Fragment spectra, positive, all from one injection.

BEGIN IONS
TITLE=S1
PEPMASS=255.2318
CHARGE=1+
71.0860 324 C5H11+
79.0545 491 C6H7+
81.0701 999 C6H9+
83.0494 213 C5H7O+
83.0857 759 C6H11+
85.1015 214 C6H13+
91.0542 228 C7H7+
93.0700 797 C7H9+
95.0857 942 C7H11+
97.0649 485 C6H9O+
97.1013 589 C7H13+
105.0701 279 C8H9+
107.0856 800 C8H11+
109.0650 282 C7H9O+
109.1014 534 C8H13+
111.0443 445
111.0803 380 C7H11O+
121.1015 527 C9H13+
123.1171 583 C9H15+
125.0964 222 C8H13O+
135.1169 875 C10H15+
139.1118 314 C9H15O+
149.1326 536
151.1119 555
163.1485 348
210.1133 406
219.2111 632 C16H27+ (2 H2O lost)
237.2226 331 C16H29O+ (H2O lost)
END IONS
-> The ion is C16H31O2+. (p = 1.00). Retention 12.3 min.

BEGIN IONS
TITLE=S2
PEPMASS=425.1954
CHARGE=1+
79.0545 73 C6H7+
81.0701 304 C6H9+
95.0856 7
243.0654 11
257.1172 25 C16H17O3+
258.0885 10
259.0600 17 C14H11O5+
274.0835 18
281.1175 7
301.0707 11
301.1061 103 C17H17O5+
302.0782 8
311.0909 29 C18H15O5+
326.1150 8
329.1019 60 C18H17O6+ (C7H12 lost)
343.1181 18 C19H19O6+ (C6H10 lost)
344.1259 28
345.1339 20 C19H21O6+ (C6H8 lost)
425.1964 999 precursor
END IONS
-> Best ion formula, uncertain: C25H29O6+. (p = 0.76). Retention 12.5 min.

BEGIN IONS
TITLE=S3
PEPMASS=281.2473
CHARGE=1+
79.0544 203 C6H7+
81.0701 899 C6H9+
83.0857 973 C6H11+
91.0544 209 C7H7+
93.0701 431 C7H9+
95.0857 999 C7H11+
97.0649 218 C6H9O+
97.1013 786 C7H13+
105.0700 241 C8H9+
107.0857 411 C8H11+
109.1014 597 C8H13+
111.0805 175 C7H11O+
111.1170 244 C8H15+
119.0857 325 C9H11+
121.1014 471 C9H13+
123.0804 129 C8H11O+
123.1169 299 C9H15+
133.1014 471 C10H13+
135.1170 342 C10H15+
137.0963 136 C9H13O+
147.1170 317 C11H15+
149.1327 279 C11H17+
161.1328 279
163.1485 192 C12H19+
175.1487 178
245.2265 410 C18H29+ (2 H2O lost)
263.2370 374 C18H31O+ (H2O lost)
281.2478 305 precursor
END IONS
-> The ion is C18H33O2+. Likely class: Fatty Acyls. (p = 1.00). Retention 12.6 min.

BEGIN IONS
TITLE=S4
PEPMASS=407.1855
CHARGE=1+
93.0701 43 C7H9+
95.0856 55 C7H11+
105.0700 68 C8H9+
107.0855 62 C8H11+
109.1013 39 C8H13+
119.0857 83 C9H11+
121.1013 75 C9H13+
133.1013 69 C10H13+
147.1171 58 C11H15+
159.1171 47 C12H15+
245.0445 56 C13H9O5+
257.0806 41 C15H13O4+
259.0600 58 C14H11O5+
269.0803 63 C16H13O4+
273.0756 178 C15H13O5+
287.0903 117 C16H15O5+
295.0956 61 C18H15O4+
301.1055 38
313.1063 70 C18H17O5+ (C7H10 lost)
324.0987 69 C19H16O5+•
333.1125 90 C21H17O4+ (C4H10O lost)
339.1230 38 C20H19O5+ (C5H8 lost)
349.1074 41 C21H17O5+ (C4H10 lost)
364.1312 57 C22H20O5+•
365.1385 47 C22H21O5+ (C3H6 lost)
371.1651 37 C25H23O3+ (2 H2O lost)
389.1750 150 C25H25O4+ (H2O lost)
407.1855 999 precursor
END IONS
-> The ion is C25H27O5+. (p = 0.99). Retention 12.3 min.

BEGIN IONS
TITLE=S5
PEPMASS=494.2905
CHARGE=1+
81.0700 52 C6H9+
93.0699 46 C7H9+
95.0855 58 C7H11+
104.1070 51 C5H14NO+
105.0701 41 C8H9+
107.0856 58 C8H11+
109.1012 49 C8H13+
119.0857 246 C9H11+
121.1013 52 C9H13+
131.0857 83 C10H11+
133.0652 127 C9H9O+
133.1016 67 C10H13+
140.1072 129 C8H14NO+
145.1011 50 C11H13+
147.1170 42 C11H15+
158.1091 42 C12H14+•
173.1328 264 C13H17+
175.1481 45 C13H19+
201.1281 89 C14H17O+
203.1435 165 C14H19O+
236.1647 82 C14H22NO2+
264.1596 276 C15H22NO3+
339.2911 38 C24H37N+•
438.2973 44
452.2416 43 C27H34NO5+ (C3H6 lost)
466.2950 126 C29H40NO4+ (CO lost)
476.2803 86 C30H38NO4+ (H2O lost)
494.2898 999 precursor
END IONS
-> The ion is C30H40NO5+. (p = 0.98). Retention 13.1 min.

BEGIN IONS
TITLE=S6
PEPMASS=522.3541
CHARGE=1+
81.0702 45 C6H9+
86.0966 192 C5H12N+
95.0857 36
125.0001 120 C2H6O4P+
184.0737 999 C5H15NO4P+
337.2739 106 C21H37O3+
435.3093 55
END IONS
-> The ion is C26H53NO7P+. (p = 1.00). Retention 12.8 min.

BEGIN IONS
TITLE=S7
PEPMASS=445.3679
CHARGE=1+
71.0859 162 C5H11+
79.0545 92 C6H7+
81.0701 525 C6H9+
83.0857 383 C6H11+
85.1013 128 C6H13+
93.0700 284 C7H9+
95.0856 438 C7H11+
97.1013 319 C7H13+
107.0856 289 C8H11+
109.1013 272 C8H13+
111.0805 128 C7H11O+
111.1168 202 C8H15+
121.1012 208 C9H13+
123.0806 83 C8H11O+
123.1169 146 C9H15+
135.1168 164 C10H15+
137.0597 101 C8H9O2+
139.0754 999 C8H11O2+
149.1326 190 C11H17+
151.0757 102 C9H11O2+
163.1484 154 C12H19+
165.0548 177 C9H9O3+
165.0912 275 C10H13O2+
193.0862 157 C11H13O3+
203.1067 83 C13H15O2+
289.2887 166 C21H37+
307.2992 230 C21H39O+
445.3687 321 precursor
END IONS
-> The ion is C29H49O3+. (p = 0.98). Retention 12.3 min.

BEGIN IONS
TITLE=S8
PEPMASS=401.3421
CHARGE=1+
79.0545 135 C6H7+
81.0702 422 C6H9+
83.0857 349 C6H11+
93.0701 222 C7H9+
95.0857 609 C7H11+
97.1013 179 C7H13+
105.0701 179 C8H9+
107.0857 222 C8H11+
109.1014 318 C8H13+
119.0857 273 C9H11+
121.1013 234 C9H13+
123.1167 150 C9H15+
131.0858 171 C10H11+
133.1013 243 C10H13+
135.1170 186 C10H15+
145.1015 251 C11H13+
147.1169 199 C11H15+
149.0965 255 C10H13O+
149.1325 145 C11H17+
157.1020 166 C12H13+
159.1169 219 C12H15+
161.1330 137 C12H17+
171.1168 150 C13H15+
175.1118 354 C12H15O+
229.1593 160 C16H21O+
365.3216 211 C27H41+ (2 H2O lost)
383.3319 730 C27H43O+ (H2O lost)
401.3419 999 precursor
END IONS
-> Ion C27H45O2+, likely [M+H]+ of C27H44O2; structure open. (p = 0.84). Retention 12.5 min.
Structure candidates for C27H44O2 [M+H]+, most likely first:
5alpha-Cholestane-3,6-dione, CC(C)CCCC(C)C1CCC2C3CC(=O)C4CC(=O)CCC4(C)C3CCC12C 7%
7alpha-Hydroxy-4-cholesten-3-one, CC(C)CCCC(C)C1CCC2C3C(O)C=C4CC(=O)CCC4(C)C3CCC12C 6%
CC(C)CCCC(C)C1CCC2C3CC(=O)C4C(=O)CCCC4(C)C3CCC12C 3%
something else 84%

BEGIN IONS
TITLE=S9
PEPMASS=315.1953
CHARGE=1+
117.0700 27 C9H9+
129.0699 23 C10H9+
131.0857 47 C10H11+
145.0650 58 C10H9O+
147.0806 59 C10H11O+
157.0650 46 C11H9O+
171.0806 82 C12H11O+
173.0963 22 C12H13O+
187.1120 999 C13H15O+
199.1119 101 C14H15O+
209.1327 33 C16H17+
213.1277 78 C15H17O+
227.1436 57 C16H19O+ (C4H8O2 lost)
269.1900 63 C19H25O+ (CH2O2 lost)
315.1956 424 precursor
END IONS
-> Level 2: 1,4a-dimethyl-9-oxo-7-propan-2-yl-3,4,10,10a-tetrahydro-2H-phenanthrene-1-carboxylic acid | C20H26O3 | [M+H]+ | CC(C)c1ccc2c(c1)C(=O)CC1C(C)(C(=O)O)CCCC21C. Retention 12.1 min.

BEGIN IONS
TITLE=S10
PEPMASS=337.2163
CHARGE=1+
79.0544 222 C6H7+
81.0701 543 C6H9+
83.0857 190 C6H11+
91.0544 132 C7H7+
93.0700 276 C7H9+
95.0856 529 C7H11+
97.1013 131 C7H13+
105.0699 144 C8H9+
107.0856 273 C8H11+
109.1013 647 C8H13+
119.0857 124 C9H11+
121.1014 414 C9H13+
123.0805 125 C8H11O+
123.1169 134 C9H15+
133.1013 112 C10H13+
135.1169 194 C10H15+
147.1171 122 C11H15+
172.0521 94
187.1120 141 C13H15O+
195.0806 162 C14H11O+
215.1072 999 C14H15O2+
229.1224 148 C15H17O2+
249.1275 156 C18H17O+ (C5H12O lost)
265.1593 105 C19H21O+ (C4H8O lost)
291.1953 158
295.1687 107 C20H23O2+ (C3H6 lost)
319.2012 140
337.2166 956 precursor
END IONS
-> The ion is C23H29O2+. (p = 0.98). Retention 13.0 min.

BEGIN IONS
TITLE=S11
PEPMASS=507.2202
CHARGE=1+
71.0859 224 C5H11+
79.0543 193 C6H7+
81.0701 667 C6H9+
83.0857 244 C6H11+
85.1014 167 C6H13+
91.0544 130 C7H7+
93.0700 394 C7H9+
95.0856 453 C7H11+
97.0646 86 C6H9O+
97.1012 113 C7H13+
105.0700 98 C8H9+
107.0856 247 C8H11+
109.1013 199 C8H13+
119.0856 65 C9H11+
121.1015 160 C9H13+
123.1166 85 C9H15+
131.0862 92 C10H11+
133.1011 124 C10H13+
135.1168 113 C10H15+
149.1327 165 C11H17+
159.1175 117 C12H15+
195.1386 92 C12H19O2+
197.0059 168 C6H6NaO6+
315.1935 241 C18H28NaO3+
333.2036 979 C18H30NaO4+
447.3483 120
489.2093 185 C24H34NaO9+ (H2O lost)
507.2188 999 precursor
END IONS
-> Ion C24H36NaO10+, likely [M+Na]+ of C24H36O10; structure open. (p = 0.96). Retention 12.6 min.

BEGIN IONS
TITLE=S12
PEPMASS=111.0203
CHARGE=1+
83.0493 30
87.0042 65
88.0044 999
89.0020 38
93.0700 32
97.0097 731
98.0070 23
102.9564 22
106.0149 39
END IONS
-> No annotation. Retention 12.2 min.

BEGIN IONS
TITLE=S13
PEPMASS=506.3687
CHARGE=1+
81.0701 38
84.0446 999 C4H6NO+
95.0857 41 C7H11+
96.0445 207 C5H6NO+
97.0285 27
98.0603 37
99.0443 33
109.0286 26
126.0550 245 C6H8NO2+
144.0657 315 C6H10NO3+
333.2039 65
336.2896 282
348.2901 94
396.3109 71 C23H42NO4+
414.3217 256 C23H44NO5+ (C3H8O3 lost)
END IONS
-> Ion C26H52NO8+, likely [M+H]+ of C26H51NO8; structure open. (p = 0.91). Retention 12.3 min.

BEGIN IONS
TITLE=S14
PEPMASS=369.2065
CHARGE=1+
81.0701 32 C6H9+
109.1013 36 C8H13+
121.1014 59 C9H13+
159.0803 24 C11H11O+
173.0965 50 C12H13O+
175.1116 31 C12H15O+
177.0911 20 C11H13O2+
191.1070 78 C12H15O2+
201.0911 65 C13H13O2+
203.1070 64 C13H15O2+
213.0910 41 C14H13O2+
219.1019 108 C13H15O3+
229.0862 90 C14H13O3+
231.1017 49 C14H15O3+
232.0734 34
241.1226 37 C16H17O2+
243.1022 23 C15H15O3+
247.0966 463 C14H15O4+
259.0964 107 C15H15O4+
259.1320 27 C16H19O3+
267.1391 22 C18H19O2+
273.1124 24 C16H17O4+ (C7H12 lost)
285.1123 20 C17H17O4+ (C6H12 lost)
287.1277 260 C17H19O4+ (C6H10 lost)
301.1443 25 C18H21O4+ (C5H8 lost)
313.1433 44 C19H21O4+ (C4H8 lost)
351.1952 33 C23H27O3+ (H2O lost)
369.2062 999 precursor
END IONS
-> Best ion formula, uncertain: C23H29O4+. (p = 0.54). Retention 12.3 min.

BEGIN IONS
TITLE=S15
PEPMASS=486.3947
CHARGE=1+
81.0701 41 C6H9+
83.0856 29
93.0700 29
95.0857 29
97.1013 27
107.0857 21
121.0649 77 C8H9O+
138.0915 448 C8H12NO+
139.0755 55 C8H11O2+
162.0916 25
164.0708 131 C9H10NO2+
180.1021 999 C10H14NO2+
203.1072 28
236.1497 49
426.3765 34
427.3574 64 C29H47O2+ (C2H5NO lost)
444.3841 257 C29H50NO2+ (C2H2O lost)
447.3476 29
468.3753 20
486.3916 77 precursor
END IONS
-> The ion is C31H52NO3+. (p = 0.98). Retention 12.5 min.

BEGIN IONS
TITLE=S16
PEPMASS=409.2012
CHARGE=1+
81.0701 121 C6H9+
93.0700 138 C7H9+
95.0856 140 C7H11+
105.0701 118 C8H9+
107.0857 112 C8H11+
109.1015 158 C8H13+
119.0859 147 C9H11+
121.1012 152 C9H13+
123.0807 73 C8H11O+
123.1167 141 C9H15+
133.1015 103 C10H13+
135.1170 88 C10H15+
145.1012 66 C11H13+
147.1177 81 C11H15+
161.1327 64 C12H17+
173.1329 131 C13H17+
259.0597 73 C14H11O5+
261.0752 137 C14H13O5+
261.1117 64 C15H17O4+
273.0761 73 C15H13O5+
275.0915 999 C15H15O5+
323.1268 55 C20H19O4+ (C5H10O lost)
338.1147 76
349.1060 62
373.1769 64
391.1909 168 C25H27O4+ (H2O lost)
394.1776 85
409.1996 613 precursor
END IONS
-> The ion is C25H29O5+. (p = 0.98). Retention 12.6 min.

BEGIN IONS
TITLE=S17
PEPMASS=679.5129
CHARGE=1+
86.0966 999 C5H12N+
154.1593 155 C10H20N+
199.1808 613 C11H23N2O+
227.1759 699 C12H23N2O2+
267.2431 137 C16H31N2O+
295.2377 141 C17H31N2O2+
340.2602 294 C18H34N3O3+
367.2466 54
408.3237 77 C23H42N3O3+
423.2731 34
425.3492 62 C23H45N4O3+
453.3447 228 C24H45N4O4+
521.4069 75 C29H53N4O4+
538.4343 54 C29H56N5O4+
566.4285 208 C30H56N5O5+
634.4900 32
651.5170 43 C35H67N6O5+ (CO lost)
679.5149 390 precursor
END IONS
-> Ion C36H67N6O6+, likely [M+H]+ of C36H66N6O6; structure open. Likely class: Carboxylic acids and derivatives. (p = 0.95). Retention 12.7 min.
Structure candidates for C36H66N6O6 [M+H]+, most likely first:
CC(C)CC1NC(=O)C(CC(C)C)NC(=O)C(CC(C)C)NC(=O)C(CC(C)C)NC(=O)C(CC(C)C)NC(=O)C(CC(C)C)NC1=O 30%
something else 70%

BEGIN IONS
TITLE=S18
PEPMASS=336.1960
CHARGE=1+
81.0702 20
91.0544 24
95.0857 27
188.0709 22
200.0709 999 C12H10NO2+
214.0866 170 C13H12NO2+
226.0867 39
228.1023 67 C14H14NO2+
240.1020 26
242.1179 37
254.1177 61 C16H16NO2+ (C6H10 lost)
266.1177 21
280.1333 32
336.1960 812 precursor
END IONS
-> The ion is C22H26NO2+. (p = 1.00). Retention 12.7 min.

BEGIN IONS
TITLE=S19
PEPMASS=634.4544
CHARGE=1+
71.0860 307 C5H11+ from *CCCCC
85.1014 234 C6H13+ from *CCCCCC
87.0443 190 C4H7O2+
89.0599 999 C4H9O2+ from *CCOCCO
91.0545 77 C7H7+ benzyl/tropylium
93.0702 65 C7H9+
119.0859 58 C9H11+
121.0650 267 C8H9O+
131.0705 77 C6H11O3+
133.0862 743 C6H13O3+ from *CCOCCOCCO
135.0806 63 C9H11O+
147.0806 99 C10H11O+
149.0967 63 C10H13O+
163.1114 53 C11H15O+
165.0914 140 C10H13O2+
177.1126 233 C8H17O4+ from *CCOCCOCCOCCO
221.1388 48 C10H21O5+ from *CCOCCOCCOCCOCCO
247.2060 255 C17H27O+ from *CCOc1ccc(CCCCCCCCC)cc1
291.2318 374 C19H31O2+ from *CCOCCOc1ccc(CCCCCCCCC)cc1
335.2593 96 C21H35O3+ from *CCOCCOCCOc1ccc(CCCCCCCCC)cc1
447.3477 111
460.2265 63
461.2313 58
491.2873 52 C24H43O10+ from *c1ccc(OCCOCCOCCOCCOCCOCCOCCOCCOCCO)cc1
533.2544 226
575.3039 146
593.2776 117
617.4268 132 C33H61O10+ (NH3 lost)
END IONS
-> Putatively Nonoxynol-9 (C33H60O10, [M+NH4]+): CCCCCCCCCc1ccc(OCCOCCOCCOCCOCCOCCOCCOCCOCCO)cc1. Retention 12.8 min.

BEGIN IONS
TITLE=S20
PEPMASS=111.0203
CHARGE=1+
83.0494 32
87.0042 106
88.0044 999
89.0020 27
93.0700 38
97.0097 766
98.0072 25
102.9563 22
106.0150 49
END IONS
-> Unassigned. Retention 13.1 min.

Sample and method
Organism: Solanum lycopersicum
Acquired on: Q Exactive
Sample: extract: moist swab (50% ethanol); material: Surface; method: Scherzo column, positive ESI, Q Exactive
Title: Tomato Endophyte Positive Mode
